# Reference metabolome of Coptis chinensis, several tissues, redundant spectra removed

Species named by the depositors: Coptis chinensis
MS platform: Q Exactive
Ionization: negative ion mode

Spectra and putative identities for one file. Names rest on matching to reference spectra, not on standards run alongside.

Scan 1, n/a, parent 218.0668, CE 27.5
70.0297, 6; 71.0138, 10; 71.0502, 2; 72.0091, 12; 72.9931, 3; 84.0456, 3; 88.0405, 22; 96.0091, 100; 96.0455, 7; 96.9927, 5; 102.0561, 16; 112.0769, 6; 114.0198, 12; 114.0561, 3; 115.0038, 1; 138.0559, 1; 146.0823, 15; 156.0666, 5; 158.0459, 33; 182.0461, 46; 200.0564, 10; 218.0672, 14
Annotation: The ion is C8H12NO6-. Likely class: Carboxylic acids and derivatives.

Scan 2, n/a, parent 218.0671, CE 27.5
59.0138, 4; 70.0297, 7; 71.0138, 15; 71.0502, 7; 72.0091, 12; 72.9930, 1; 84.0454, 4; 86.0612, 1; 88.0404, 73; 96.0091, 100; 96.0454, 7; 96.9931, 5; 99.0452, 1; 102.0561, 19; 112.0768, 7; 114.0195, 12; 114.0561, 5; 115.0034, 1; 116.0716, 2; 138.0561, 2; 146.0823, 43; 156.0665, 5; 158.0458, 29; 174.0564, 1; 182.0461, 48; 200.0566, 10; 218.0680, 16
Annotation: The ion is C8H12NO6-.

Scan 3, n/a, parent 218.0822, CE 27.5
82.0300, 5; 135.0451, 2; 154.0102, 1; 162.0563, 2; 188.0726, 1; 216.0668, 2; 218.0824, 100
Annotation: The ion is C12H12NO3-.

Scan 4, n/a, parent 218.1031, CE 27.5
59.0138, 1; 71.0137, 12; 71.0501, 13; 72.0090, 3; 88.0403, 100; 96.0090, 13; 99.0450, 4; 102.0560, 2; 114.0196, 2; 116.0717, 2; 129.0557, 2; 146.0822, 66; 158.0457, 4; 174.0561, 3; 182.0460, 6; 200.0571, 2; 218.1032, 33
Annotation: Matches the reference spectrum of pantothenic acid. Formula C9H17NO5, ion [M-H]-, structure CC(C)(CO)C(O)C(=O)NCCC(=O)O. Class: Organooxygen compounds.

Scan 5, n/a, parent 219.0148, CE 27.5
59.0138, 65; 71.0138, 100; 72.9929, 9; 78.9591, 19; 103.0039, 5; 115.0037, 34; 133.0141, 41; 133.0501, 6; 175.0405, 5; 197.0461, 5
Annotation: Likely formula C7H8O8 ([M-H]-, ion C7H7O8-). Likely class: Carboxylic acids and derivatives.
Possible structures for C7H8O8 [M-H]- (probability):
- 19% 2-(2-carboxyacetyl)oxybutanedioic acid, O=C(O)CC(=O)OC(CC(=O)O)C(=O)O (in silico)
- 3% 3-(4-hydroperoxy-2,4-dioxobutoxy)-3-oxopropanoic acid, O=C(O)CC(=O)OCC(=O)CC(=O)OO
- 78% none of these

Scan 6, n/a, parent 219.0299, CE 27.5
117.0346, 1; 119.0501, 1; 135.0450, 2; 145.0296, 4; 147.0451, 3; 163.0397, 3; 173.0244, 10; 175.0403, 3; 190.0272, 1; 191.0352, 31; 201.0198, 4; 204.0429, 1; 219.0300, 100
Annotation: [M-H]- of Purpurogallin (C11H8O5); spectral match. O=c1c(O)cccc2cc(O)c(O)c(O)c12 No standard was run, so an isomer is possible. Compound class: Tropones.

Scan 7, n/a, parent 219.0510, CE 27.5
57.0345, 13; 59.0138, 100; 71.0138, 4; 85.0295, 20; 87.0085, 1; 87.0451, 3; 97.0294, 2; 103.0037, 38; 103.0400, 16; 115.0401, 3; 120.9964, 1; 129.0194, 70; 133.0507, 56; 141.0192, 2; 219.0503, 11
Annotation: Likely formula C8H12O7 ([M-H]-, ion C8H11O7-). Likely class: Carboxylic acids and derivatives.

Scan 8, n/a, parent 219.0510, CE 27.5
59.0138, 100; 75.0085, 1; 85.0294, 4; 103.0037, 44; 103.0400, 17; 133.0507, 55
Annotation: Likely formula C8H12O7 ([M-H]-, ion C8H11O7-). Likely class: Carboxylic acids and derivatives.

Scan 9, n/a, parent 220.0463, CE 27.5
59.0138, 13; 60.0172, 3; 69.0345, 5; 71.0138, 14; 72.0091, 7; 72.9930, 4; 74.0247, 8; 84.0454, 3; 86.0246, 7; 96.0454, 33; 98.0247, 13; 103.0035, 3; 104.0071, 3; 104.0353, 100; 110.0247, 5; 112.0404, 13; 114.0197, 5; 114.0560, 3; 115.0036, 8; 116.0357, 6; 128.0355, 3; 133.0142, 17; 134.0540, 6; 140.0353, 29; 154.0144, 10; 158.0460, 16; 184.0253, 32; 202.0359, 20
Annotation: Likely formula C7H11NO7 ([M-H]-, ion C7H10NO7-).

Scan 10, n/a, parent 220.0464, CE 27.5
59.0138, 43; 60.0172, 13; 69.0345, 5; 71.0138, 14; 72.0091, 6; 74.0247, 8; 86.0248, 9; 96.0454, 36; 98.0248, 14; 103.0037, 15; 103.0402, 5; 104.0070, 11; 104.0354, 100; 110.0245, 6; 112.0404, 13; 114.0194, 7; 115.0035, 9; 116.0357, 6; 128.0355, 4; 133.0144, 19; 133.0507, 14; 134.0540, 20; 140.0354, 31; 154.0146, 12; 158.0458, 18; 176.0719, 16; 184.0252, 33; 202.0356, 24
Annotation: Likely formula C7H11NO7 ([M-H]-, ion C7H10NO7-). Likely class: Carboxylic acids and derivatives.

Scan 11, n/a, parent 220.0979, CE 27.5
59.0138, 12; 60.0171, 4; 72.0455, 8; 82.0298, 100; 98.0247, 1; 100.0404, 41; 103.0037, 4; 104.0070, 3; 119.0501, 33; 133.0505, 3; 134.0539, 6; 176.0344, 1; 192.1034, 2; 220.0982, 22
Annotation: The ion is C12H14NO3-. Likely class: Phenols.

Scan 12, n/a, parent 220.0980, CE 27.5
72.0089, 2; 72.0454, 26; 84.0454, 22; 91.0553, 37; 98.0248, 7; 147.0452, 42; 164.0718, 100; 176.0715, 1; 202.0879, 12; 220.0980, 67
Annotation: C12H15NO3, seen as [M-H]-; assigned to 3-phenyl-2-(propanoylamino)propanoic acid, CCC(=O)NC(Cc1ccccc1)C(=O)O. Likely class: Carboxylic acids and derivatives.
Possible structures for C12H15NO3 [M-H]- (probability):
- 93% 3-phenyl-2-(propanoylamino)propanoic acid, CCC(=O)NC(Cc1ccccc1)C(=O)O
- 7% none of these

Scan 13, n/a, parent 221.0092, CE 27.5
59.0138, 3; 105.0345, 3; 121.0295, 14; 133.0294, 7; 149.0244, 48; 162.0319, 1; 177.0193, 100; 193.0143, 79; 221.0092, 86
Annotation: Likely formula C10H6O6 ([M-H]-, ion C10H5O6-).
Possible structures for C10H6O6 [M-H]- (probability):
- 30% 3-[2-(2,5-dioxofuran-3-yl)ethyl]furan-2,5-dione, O=C1C=C(CCC2=CC(=O)OC2=O)C(=O)O1
- 8% 2-(4-oxalophenyl)-2-oxoacetic acid, O=C(O)C(=O)c1ccc(C(=O)C(=O)O)cc1
- 4% 2,3,5,8-tetrahydroxy-1,4-naphthoquinone, O=C1C(O)=C(O)C(=O)c2c(O)ccc(O)c21
- 58% none of these

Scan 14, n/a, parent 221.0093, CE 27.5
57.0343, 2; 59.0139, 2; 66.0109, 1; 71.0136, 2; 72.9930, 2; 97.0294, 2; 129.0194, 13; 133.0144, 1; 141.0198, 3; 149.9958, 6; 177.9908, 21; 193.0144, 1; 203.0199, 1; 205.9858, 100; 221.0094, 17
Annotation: Likely formula C10H6O6 ([M-H]-, ion C10H5O6-).
Possible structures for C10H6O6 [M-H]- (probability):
- 31% sideretin (oxidized form), COC1=C(O)C(=O)c2oc(=O)ccc2C1=O
- 3% COc1c(O)cc2c(=O)c(=O)c(=O)c2c1O (in silico)
- 66% none of these

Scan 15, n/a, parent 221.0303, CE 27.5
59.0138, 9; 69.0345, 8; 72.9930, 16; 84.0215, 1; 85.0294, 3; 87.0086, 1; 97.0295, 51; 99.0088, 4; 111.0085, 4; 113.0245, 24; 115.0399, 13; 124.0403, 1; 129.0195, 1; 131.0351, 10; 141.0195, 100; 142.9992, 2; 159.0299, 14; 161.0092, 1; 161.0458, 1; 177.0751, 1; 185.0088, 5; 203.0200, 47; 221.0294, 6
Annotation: Likely formula C7H10O8 ([M-H]-, ion C7H9O8-).

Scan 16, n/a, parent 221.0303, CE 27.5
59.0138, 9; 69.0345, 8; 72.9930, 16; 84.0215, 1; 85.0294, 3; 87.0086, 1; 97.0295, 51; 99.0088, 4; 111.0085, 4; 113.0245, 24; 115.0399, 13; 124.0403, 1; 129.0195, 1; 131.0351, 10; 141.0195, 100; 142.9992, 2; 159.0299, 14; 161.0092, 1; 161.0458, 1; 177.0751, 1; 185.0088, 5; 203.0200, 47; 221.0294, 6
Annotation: Likely formula C7H10O8 ([M-H]-, ion C7H9O8-).

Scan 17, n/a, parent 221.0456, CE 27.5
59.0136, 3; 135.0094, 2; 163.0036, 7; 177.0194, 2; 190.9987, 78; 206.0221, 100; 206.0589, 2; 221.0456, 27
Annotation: Putatively Isofraxidin (C11H10O5, [M-H]-): c1cc(=O)oc2c(OC)c(O)c(OC)cc12 The spectrum does not separate it from reticulol (COc1c(O)cc2cc(C)oc(=O)c2c1O).

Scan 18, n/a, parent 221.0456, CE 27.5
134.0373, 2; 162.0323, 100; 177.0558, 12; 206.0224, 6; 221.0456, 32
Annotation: Likely formula C11H10O5 ([M-H]-, ion C11H9O5-).
Possible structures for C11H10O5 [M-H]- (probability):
- 15% 3-(3-formyl-4-hydroxy-5-methoxyphenyl)prop-2-enoic acid, COc1cc(C=CC(=O)O)cc(C=O)c1O
- 8% 6-hydroxy-7-methoxy-3-methyl-1-benzofuran-5-carboxylic acid, COc1c(O)c(C(=O)O)cc2c(C)coc12
- 6% 4-(4-hydroxy-3-methoxyphenyl)-4-oxobut-2-enoic acid, COc1cc(C(=O)C=CC(=O)O)ccc1O
- 3% 5-hydroxy-6-methoxy-2-methyl-1-benzofuran-3-carboxylic acid, COc1cc2oc(C)c(C(=O)O)c2cc1O
- 68% none of these

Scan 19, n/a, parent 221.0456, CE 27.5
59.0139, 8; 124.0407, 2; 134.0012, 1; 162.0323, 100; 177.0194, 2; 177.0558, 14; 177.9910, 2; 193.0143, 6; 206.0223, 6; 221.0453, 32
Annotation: Likely formula C11H10O5 ([M-H]-, ion C11H9O5-).
Possible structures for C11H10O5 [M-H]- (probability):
- 5% 5-hydroxy-7-methoxy-2-methyl-1-benzouran-3-carboxylic acid, COc1cc(O)cc2c(C(=O)O)c(C)oc12
- 4% 6-hydroxy-5-methoxy-2-methyl-1-benzofuran-3-carboxylic acid, COc1cc2c(C(=O)O)c(C)oc2cc1O
- 4% 5-hydroxy-6-methoxy-2-methyl-1-benzofuran-3-carboxylic acid, COc1cc2oc(C)c(C(=O)O)c2cc1O
- 87% none of these

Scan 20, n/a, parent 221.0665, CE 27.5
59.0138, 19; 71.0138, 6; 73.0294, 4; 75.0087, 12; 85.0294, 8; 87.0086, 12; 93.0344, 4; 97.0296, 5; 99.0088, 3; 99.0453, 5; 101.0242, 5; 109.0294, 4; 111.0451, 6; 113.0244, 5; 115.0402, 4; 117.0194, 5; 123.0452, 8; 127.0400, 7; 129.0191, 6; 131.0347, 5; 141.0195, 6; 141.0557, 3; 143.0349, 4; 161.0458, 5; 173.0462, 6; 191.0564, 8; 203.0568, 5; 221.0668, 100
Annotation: The ion is C8H13O7-.

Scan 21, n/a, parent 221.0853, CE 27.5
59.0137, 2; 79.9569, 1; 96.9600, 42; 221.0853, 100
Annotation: The ion is C9H17O4S-. Likely class: Organic sulfuric acids and derivatives.

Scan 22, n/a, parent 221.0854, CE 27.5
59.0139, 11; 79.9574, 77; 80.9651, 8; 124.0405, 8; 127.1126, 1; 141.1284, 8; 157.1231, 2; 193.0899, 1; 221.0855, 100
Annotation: The ion is C9H17O4S-.
